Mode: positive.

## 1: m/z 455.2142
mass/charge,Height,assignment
70.065,36,C4H8N+
84.045,12,C4H6NO+
102.055,4,C4H8NO2+
167.083,4,
169.134,5,C9H17N2O+
195.077,3,
215.140,100,C10H19N2O3+
216.143,8,
338.134,4,
455.214,7,C20H31N4O8+ precursor
Call: C20H31N4O8+; most likely C20H30N4O8 as [M+H]+. No structure assigned. (p = 0.95). Eluted at 174 s.
Ranked candidates for C20H30N4O8 [M+H]+: CC(C)C(NC(=O)C1CCCN1C(=O)C(CCC(=O)O)NC(=O)C1CCC(=O)N1)C(=O)O (in silico): 0.20; none of these: 0.80

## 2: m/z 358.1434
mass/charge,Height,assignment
70.065,32,C4H8N+
84.044,10,C4H6NO+
84.081,7,C5H10N+
86.097,21,C5H12N+
104.053,9,C4H10NS+
116.071,100,C5H10NO2+
129.103,7,C6H13N2O+
167.082,41,C8H11N2O2+
215.085,5,C9H15N2O2S+
243.081,5,C10H15N2O3S+
Call: C15H24N3O5S+; most likely C15H23N3O5S as [M+H]+. No structure assigned. (p = 0.92). Eluted at 280 s.
Ranked candidates: CSCCC(NC(=O)C1CCC(=O)N1)C(=O)N1CCCC1C(=O)O as [M+H]+ (in silico): 0.20; Glu-Met-Pro, CSCCC(NC(=O)C(N)CCC(=O)O)C(=O)N1CCCC1C(=O)O as [M+H-H2O]+: 0.05; none of these: 0.75

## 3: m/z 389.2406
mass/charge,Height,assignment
70.065,18,C4H8N+
84.081,13,C5H10N+
86.096,100,C5H12N+
129.102,14,C6H13N2O+
162.075,18,C6H12NO4+
173.129,20,C8H17N2O2+
189.122,16,C8H17N2O3+
199.181,17,C11H23N2O+
201.124,16,C9H17N2O3+
227.176,15,C12H23N2O2+
Call: C17H33N4O6+; most likely C17H32N4O6 as [M+H]+. No structure assigned. Class: Polypeptides. (p = 0.95). Eluted at 288 s.

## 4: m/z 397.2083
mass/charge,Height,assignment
70.065,100,C4H8N+
86.096,27,C5H12N+
110.071,11,C5H8N3+
120.081,15,C8H10N+
182.050,11,
183.150,16,C10H19N2O+
229.155,42,C11H21N2O3+
266.113,24,C12H16N3O4+
351.202,43,C17H27N4O4+ (CH2O2 lost)
397.210,13,C18H29N4O6+ precursor
Call: C18H29N4O6+; most likely C18H28N4O6 as [M+H]+. No structure assigned. Class: Polypeptides. (p = 0.97). Eluted at 290 s.
Ranked candidates for C18H28N4O6 [M+H]+: CCC(C)C(NC(=O)C1CCCN1C(=O)CNC(=O)C1CCC(=O)N1)C(=O)O (in silico): 0.15; CC(C)CC(NC(=O)C1CCCN1C(=O)CNC(=O)C1CCC(=O)N1)C(=O)O (in silico): 0.03; none of these: 0.82

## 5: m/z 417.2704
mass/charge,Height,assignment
70.065,9,C4H8N+
72.081,11,C4H10N+
86.096,100,C5H12N+
129.103,10,C6H13N2O+
187.144,29,C9H19N2O2+
197.129,9,C10H17N2O2+
203.140,31,C9H19N2O3+
215.139,18,C10H19N2O3+
310.213,14,C16H28N3O3+
417.271,9,C19H37N4O6+ precursor
Call: C19H37N4O6+; most likely C19H36N4O6 as [M+H]+. No structure assigned. Class: Polypeptides. (p = 0.98). Eluted at 291 s.

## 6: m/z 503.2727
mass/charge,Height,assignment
70.065,13,C4H8N+
72.080,22,C4H10N+
86.096,100,C5H12N+
120.081,20,C8H10N+
129.103,11,C6H13N2O+
144.066,11,C6H10NO3+
162.076,20,C6H12NO4+
215.139,32,C10H19N2O3+
261.145,30,C11H21N2O5+
503.271,33,C22H39N4O9+ precursor
Call: C22H39N4O9+; most likely C22H38N4O9 as [M+H]+. No structure assigned. Class: Polypeptides. (p = 0.95). Eluted at 299 s.

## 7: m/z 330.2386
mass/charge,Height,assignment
70.065,15,C4H8N+
72.080,11,C4H10N+
84.081,18,C5H10N+
86.096,100,C5H12N+
120.081,23,C8H10N+
129.102,19,C6H13N2O+
173.128,16,C8H17N2O2+
199.181,22,C11H23N2O+
201.123,9,C9H17N2O3+
227.177,22,C12H23N2O2+
Call: C16H32N3O4+; most likely C16H31N3O4 as [M+H]+. No structure assigned. (p = 0.93). Eluted at 300 s.

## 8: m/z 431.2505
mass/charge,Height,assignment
72.080,17,C4H10N+
86.096,100,C5H12N+
129.102,10,C6H13N2O+
132.102,13,C6H14NO2+
159.077,12,C6H11N2O3+
203.139,15,C9H19N2O3+
229.118,13,C10H17N2O4+
247.129,15,C10H19N2O5+
300.155,23,C13H22N3O5+
431.250,24,C19H35N4O7+ precursor
Call: C19H35N4O7+; most likely C19H34N4O7 as [M+H]+. No structure assigned. (p = 0.99). Eluted at 302 s.

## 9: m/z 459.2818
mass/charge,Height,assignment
72.080,20,C4H10N+
86.096,100,C5H12N+
162.076,14,C6H12NO4+
185.165,20,C10H21N2O+
199.182,11,
213.160,24,C11H21N2O2+
227.176,11,C12H23N2O2+
233.113,22,C9H17N2O5+
247.130,33,C10H19N2O5+
459.281,21,C21H39N4O7+ precursor
Call: C21H39N4O7+; most likely C21H38N4O7 as [M+H]+. No structure assigned. (p = 0.99). Eluted at 304 s.

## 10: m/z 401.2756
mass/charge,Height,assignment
70.065,21,C4H8N+
72.081,32,C4H10N+
84.082,13,C5H10N+
86.096,100,C5H12N+
120.081,13,C8H10N+
129.103,16,C6H13N2O+
157.134,11,C8H17N2O+
189.125,11,C8H17N2O3+
201.123,10,C9H17N2O3+
203.140,11,C9H19N2O3+
Call: C19H37N4O5+; most likely C19H36N4O5 as [M+H]+. No structure assigned. Class: Polypeptides. (p = 0.96). Eluted at 306 s.

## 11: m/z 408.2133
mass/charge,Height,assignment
72.081,24,C4H10N+
86.096,61,C5H12N+
120.081,100,C8H10N+
129.102,18,C6H13N2O+
139.123,26,C8H15N2+
162.076,52,C6H12NO4+
195.113,23,C10H15N2O2+
219.149,25,C13H19N2O+
227.175,22,C12H23N2O2+
247.144,24,C14H19N2O2+
Call: C20H30N3O6+; most likely C20H29N3O6 as [M+H]+. No structure assigned. (p = 0.93). Eluted at 307 s.

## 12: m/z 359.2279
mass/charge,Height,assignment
70.065,30,C4H8N+
72.080,16,C4H10N+
84.081,15,C5H10N+
86.096,100,C5H12N+
120.081,17,C8H10N+
129.102,18,C6H13N2O+
201.123,15,C9H17N2O3+
228.135,24,C10H18N3O3+
229.118,13,C10H17N2O4+
359.230,15,C16H31N4O5+ precursor
Call: C16H31N4O5+; most likely C16H30N4O5 as [M+H]+. No structure assigned. (p = 0.91). Eluted at 308 s.

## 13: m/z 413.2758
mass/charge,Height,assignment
70.065,23,C4H8N+
86.096,100,C5H12N+
116.071,62,C5H10NO2+
153.103,10,C8H13N2O+
187.108,82,C8H15N2O3+
199.181,28,C11H23N2O+
215.139,18,C10H19N2O3+
227.176,25,C12H23N2O2+
298.213,29,C15H28N3O3+
413.276,13,C20H37N4O5+ precursor
Call: C20H37N4O5+; most likely C20H36N4O5 as [M+H]+. No structure assigned. Class: Polypeptides. (p = 1.00). Eluted at 310 s.
Ranked candidates for C20H36N4O5 [M+H]+: CC(C)CC(N)C(=O)NC(CC(C)C)C(=O)NC(C)C(=O)N1CCCC1C(=O)O: 0.16; CCC(C)C(N)C(=O)NC(CC(C)C)C(=O)NC(C)C(=O)N1CCCC1C(=O)O: 0.09; CCC(C)C(NC(=O)C(N)CC(C)C)C(=O)NC(C)C(=O)N1CCCC1C(=O)O (in silico): 0.04; none of these: 0.71

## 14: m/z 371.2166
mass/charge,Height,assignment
70.065,22,C4H8N+
84.081,10,C5H10N+
86.096,100,C5H12N+
102.055,7,C4H8NO2+
129.102,10,C6H13N2O+
132.102,7,C6H14NO2+
155.081,7,C7H11N2O2+
158.094,9,
215.139,18,C10H19N2O3+
243.134,32,C11H19N2O4+
Call: Composition C18H31N2O6+; not identified further. This ion alone may not settle the call. (p = 0.93). Eluted at 318 s.

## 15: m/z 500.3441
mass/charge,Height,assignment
70.065,18,C4H8N+
72.080,44,C4H10N+
86.096,100,C5H12N+
171.149,21,C9H19N2O+
185.165,61,C10H21N2O+
213.161,47,C11H21N2O2+
288.193,19,C13H26N3O4+
312.228,36,C16H30N3O3+
411.296,19,C21H39N4O4+ (C3H7NO2 lost)
500.345,29,C24H46N5O6+ precursor
Call: C24H46N5O6+; most likely C24H45N5O6 as [M+H]+. No structure assigned. (p = 0.92). Eluted at 328 s.
Ranked candidates for C24H45N5O6 [M+H]+: CC(C)CC(N)C(=O)NC(C(=O)NC(C(=O)NC(CC(C)C)C(=O)NCC(=O)O)C(C)C)C(C)C (in silico): 0.06; CCC(C)C(NC(=O)C(N)C(C)C)C(=O)NC(C(=O)NC(C(=O)NCC(=O)O)C(C)CC)C(C)C: 0.04; none of these: 0.90

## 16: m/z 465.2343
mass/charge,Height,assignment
72.080,10,C4H10N+
86.096,93,C5H12N+
87.099,9,
120.081,100,C8H10N+
129.102,11,C6H13N2O+
143.118,13,C7H15N2O+
157.134,10,C8H17N2O+
219.113,12,C12H15N2O2+
247.130,24,C10H19N2O5+
465.233,27,C22H33N4O7+ precursor
Call: C22H33N4O7+; most likely C22H32N4O7 as [M+H]+. No structure assigned. Class: Polypeptides. (p = 0.99). Eluted at 333 s.

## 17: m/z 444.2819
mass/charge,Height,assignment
72.081,12,C4H10N+
86.096,100,C5H12N+
132.102,18,C6H14NO2+
157.133,37,C8H17N2O+
185.129,26,C9H17N2O2+
233.151,14,C10H21N2O4+
242.151,16,C11H20N3O3+
260.160,17,C11H22N3O4+
313.188,31,C14H25N4O4+
444.282,24,C20H38N5O6+ precursor
Call: C20H38N5O6+; most likely C20H37N5O6 as [M+H]+. No structure assigned. Class: Polypeptides. (p = 0.98). Eluted at 336 s.

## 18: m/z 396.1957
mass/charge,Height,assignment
72.080,19,C4H10N+
86.096,61,C5H12N+
120.081,100,C8H10N+
129.102,15,C6H13N2O+
166.087,11,C9H12NO2+
182.049,12,C5H12NO4S+
219.149,40,C13H19N2O+
229.118,15,C10H17N2O4+
247.145,39,C14H19N2O2+
266.106,14,
Call: C19H30N3O4S+; most likely C19H29N3O4S as [M+H]+. No structure assigned. (p = 0.96). Eluted at 343 s.

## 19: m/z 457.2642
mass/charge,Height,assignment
70.065,20,C4H8N+
72.081,27,C4H10N+
86.096,100,C5H12N+
116.071,44,C5H10NO2+
185.165,13,C10H21N2O+
213.159,14,C11H21N2O2+
215.139,65,C10H19N2O3+
229.154,12,C11H21N2O3+
243.134,27,C11H19N2O4+
342.202,40,C16H28N3O5+
Call: C21H37N4O7+; most likely C21H36N4O7 as [M+H]+. No structure assigned. (p = 0.97). Eluted at 344 s.
Ranked candidates for C21H36N4O7 [M+H]+: CCC(C)C(NC(=O)C(N)CCC(=O)O)C(=O)NC(C(=O)N1CCCC1C(=O)O)C(C)C (in silico): 0.11; CC(C)CC(NC(=O)C(N)CCC(=O)O)C(=O)NC(C(=O)N1CCCC1C(=O)O)C(C)C (in silico): 0.04; none of these: 0.85

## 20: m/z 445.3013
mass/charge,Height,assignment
72.080,18,C4H10N+
74.060,19,C3H8NO+
86.096,100,C5H12N+
132.102,12,C6H14NO2+
185.165,34,C10H21N2O+
213.160,39,C11H21N2O2+
233.150,98,C10H21N2O4+
234.153,11,
314.207,18,C15H28N3O4+
445.303,18,C21H41N4O6+ precursor
Call: C21H41N4O6+; most likely C21H40N4O6 as [M+H]+. No structure assigned. (p = 0.97). Eluted at 350 s.

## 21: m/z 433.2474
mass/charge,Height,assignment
72.081,41,C4H10N+
86.096,100,C5H12N+
104.053,53,C4H10NS+
120.081,31,C8H10N+
132.103,23,C6H14NO2+
143.117,27,C7H15N2O+
158.100,68,C8H16NS+
203.122,94,C9H19N2OS+
231.116,45,
433.248,25,C19H37N4O5S+ precursor
Call: C19H37N4O5S+; most likely C19H36N4O5S as [M+H]+. No structure assigned. (p = 0.99). Eluted at 351 s.

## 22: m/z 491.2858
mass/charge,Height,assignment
70.065,15,C4H8N+
72.080,22,C4H10N+
86.096,94,C5H12N+
116.071,38,C5H10NO2+
120.081,36,C8H10N+
136.076,100,C8H10NO+
215.139,26,C10H19N2O3+
249.160,28,C14H21N2O2+
277.155,37,C15H21N2O3+
376.224,34,C20H30N3O4+
Call: C25H39N4O6+; most likely C25H38N4O6 as [M+H]+. No structure assigned. (p = 0.98). Eluted at 354 s.
Ranked candidates for C25H38N4O6 [M+H]+: CC(C)CC(N)C(=O)NC(Cc1ccc(O)cc1)C(=O)NC(C(=O)N1CCCC1C(=O)O)C(C)C (in silico): 0.06; CC(C)CC(NC(=O)C(N)Cc1ccc(O)cc1)C(=O)NC(C(=O)N1CCCC1C(=O)O)C(C)C (in silico): 0.03; CCC(C)C(N)C(=O)NC(Cc1ccc(O)cc1)C(=O)NC(C(=O)N1CCCC1C(=O)O)C(C)C (in silico): 0.03; none of these: 0.88

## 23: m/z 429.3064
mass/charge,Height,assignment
70.065,15,C4H8N+
72.080,56,C4H10N+
86.096,100,C5H12N+
120.081,18,C8H10N+
136.076,19,C8H10NO+
171.149,26,C9H19N2O+
187.143,15,C9H19N2O2+
199.144,21,C10H19N2O2+
217.155,26,C10H21N2O3+
231.170,34,C11H23N2O3+
Call: C21H41N4O5+; most likely C21H40N4O5 as [M+H]+. No structure assigned. (p = 0.97). Eluted at 357 s.
Ranked candidates for C21H40N4O5 [M+H]+: CC(C)CC(NC(=O)C(NC(=O)C(N)C(C)C)C(C)C)C(=O)NC(C(=O)O)C(C)C (in silico): 0.09; CCC(C)C(NC(=O)C(NC(=O)C(N)C(C)C)C(C)C)C(=O)NC(C(=O)O)C(C)C (in silico): 0.03; none of these: 0.88

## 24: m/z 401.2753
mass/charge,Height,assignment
70.065,20,C4H8N+
72.080,29,C4H10N+
86.096,100,C5H12N+
120.081,12,C8H10N+
129.102,30,C6H13N2O+
185.164,9,C10H21N2O+
205.096,9,C11H13N2O2+
245.186,18,C12H25N2O3+
270.181,16,C13H24N3O3+
401.275,9,C19H37N4O5+ precursor
Call: C19H37N4O5+; most likely C19H36N4O5 as [M+H]+. No structure assigned. (p = 0.97). Eluted at 358 s.

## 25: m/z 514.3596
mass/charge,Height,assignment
72.080,31,C4H10N+
86.096,100,C5H12N+
171.149,18,C9H19N2O+
189.124,12,C8H17N2O3+
199.181,65,C11H23N2O+
227.176,51,C12H23N2O2+
288.193,15,C13H26N3O4+
326.244,33,C17H32N3O3+
425.312,16,C22H41N4O4+ (C3H7NO2 lost)
514.360,24,C25H48N5O6+ precursor
Call: C25H48N5O6+; most likely C25H47N5O6 as [M+H]+. No structure assigned. Class: Polypeptides. (p = 0.99). Eluted at 363 s.

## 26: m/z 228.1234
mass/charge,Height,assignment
84.043,5,C4H6NO+
86.096,7,C5H12N+
98.060,10,C5H8NO+
108.045,5,C6H6NO+
126.055,25,C6H8NO2+
140.070,12,C7H10NO2+ (C4H8O2 lost)
182.118,100,C10H16NO2+ (CH2O2 lost)
183.120,12,
Call: C11H18NO4+; most likely C11H17NO4 as [M+H]+. No structure assigned. Class: Carboxylic acids and derivatives. (p = 0.96). Eluted at 364 s.
Ranked candidates for C11H17NO4 [M+H]+: 2-(2,6-dioxopiperidin-1-yl)-4-methylpentanoic acid, CC(C)CC(C(=O)O)N1C(=O)CCCC1=O: 0.14; 2-(2,6-dioxopiperidin-1-yl)-3-methylpentanoic acid, CCC(C)C(C(=O)O)N1C(=O)CCCC1=O: 0.14; 2-(2,6-dioxopiperidin-1-yl)hexanoic acid, CCCCC(C(=O)O)N1C(=O)CCCC1=O: 0.08; none of these: 0.64

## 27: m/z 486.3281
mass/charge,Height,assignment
70.064,22,C4H8N+
72.080,76,C4H10N+
86.096,100,C5H12N+
148.061,20,
171.150,50,C9H19N2O+
199.144,39,C10H19N2O2+
275.161,22,C12H23N2O5+
288.192,46,C13H26N3O4+
298.213,24,C15H28N3O3+
486.327,35,C23H44N5O6+ precursor
Call: C23H44N5O6+; most likely C23H43N5O6 as [M+H]+. No structure assigned. (p = 0.97). Eluted at 368 s.

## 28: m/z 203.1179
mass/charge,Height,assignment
117.069,9,C9H9+ (C3H6N2O lost)
118.065,11,C8H8N+ (C4H7NO lost)
143.073,9,
144.081,100,C10H10N+ (C2H5NO lost)
145.082,18,
201.138,25,
Call: C12H15N2O+; most likely C12H14N2O as [M+H]+. No structure assigned. Class: Indoles and derivatives. (p = 0.96). Eluted at 373 s.
Ranked candidates for C12H14N2O [M+H]+: N-Acetyltryptamine, CC(=O)NCCc1c[nH]c2ccccc12: 0.12; none of these: 0.88

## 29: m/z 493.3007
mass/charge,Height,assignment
72.080,39,C4H10N+
86.096,15,C5H12N+
120.081,34,C8H10N+
136.076,100,C8H10NO+
231.171,36,C11H23N2O3+
235.145,33,C13H19N2O2+
247.141,11,
263.140,43,C14H19N2O3+
362.208,22,C19H28N3O4+
493.301,15,C25H41N4O6+ precursor
Call: C25H41N4O6+; most likely C25H40N4O6 as [M+H]+. No structure assigned. (p = 0.96). Eluted at 379 s.
Ranked candidates for C25H40N4O6 [M+H]+: CCC(C)C(NC(=O)C(NC(=O)C(NC(=O)C(N)Cc1ccc(O)cc1)C(C)C)C(C)C)C(=O)O (in silico): 0.07; CC(C)CC(NC(=O)C(NC(=O)C(NC(=O)C(N)Cc1ccc(O)cc1)C(C)C)C(C)C)C(=O)O (in silico): 0.05; none of these: 0.88

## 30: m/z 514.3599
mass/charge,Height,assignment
72.080,48,C4H10N+
86.096,100,C5H12N+
120.081,20,C8H10N+
129.102,11,C6H13N2O+
143.118,11,C7H15N2O+
171.150,19,C9H19N2O+
185.165,58,C10H21N2O+
199.144,11,C10H19N2O2+
213.160,40,C11H21N2O2+
312.227,14,C16H30N3O3+
Call: C25H48N5O6+; most likely C25H47N5O6 as [M+H]+. No structure assigned. (p = 0.98). Eluted at 384 s.

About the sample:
Species: Vibrio coralliilyticus
Acquired on: impact II
Sample metadata: material: bacterial culture from coral isolate; extract: dried (lyophilized) material
Accession: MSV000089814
